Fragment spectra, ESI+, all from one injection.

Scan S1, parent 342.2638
data = {60.0814: (10, "C3H10N+"), 81.0697: 2, 85.0286: (100, "C4H5O2+"), 97.0637: 2, 97.1019: 2, 121.1001: 2, 144.1022: 2, 157.0484: 3, 163.1462: 6, 181.1550: 4, 199.1669: 2, 283.1894: (16, "C16H27O4+ (loss of C3H9N)"), 284.1906: 2, 342.2636: (30, "precursor")}
Identity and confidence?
[M+H]+ of CAR 12:1, C19H35NO4 (rule-based lipid annotation).

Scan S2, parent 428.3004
data = {60.0809: (12, "C3H10N+"), 85.0278: (20, "C4H5O2+"), 121.1004: (7, "C9H13+"), 138.1302: 3, 145.1018: (5, "C11H13+"), 147.1147: 3, 153.0889: 3, 213.1632: (4, "C16H21+"), 231.1735: (4, "C16H23O+"), 240.1053: 4, 249.1830: 9, 333.2050: (4, "C20H29O4+ (loss of C3H13NO2)"), 351.2147: (8, "C20H31O5+ (loss of C3H11NO)"), 428.3000: (100, "precursor")}
Best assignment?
Level 3: CAR 16:2;O2 | C23H41NO6 | [M+H]+.

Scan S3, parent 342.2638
data = {60.0812: (18, "C3H10N+"), 83.0858: 2, 85.0284: (100, "C4H5O2+"), 86.0318: 1, 97.1006: 3, 111.1168: 1, 144.1008: 3, 181.1585: 2, 283.1886: (8, "C16H27O4+ (loss of C3H9N)"), 342.2626: (34, "precursor")}
What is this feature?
CAR 12:1, C19H35NO4, [M+H]+; acylcarnitine by its class-specific fragments. The chain is known only by its carbons and double bonds.

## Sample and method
Source: Homo sapiens
Mass spectrometer: 6545 Q-TOF LC/MS
Project: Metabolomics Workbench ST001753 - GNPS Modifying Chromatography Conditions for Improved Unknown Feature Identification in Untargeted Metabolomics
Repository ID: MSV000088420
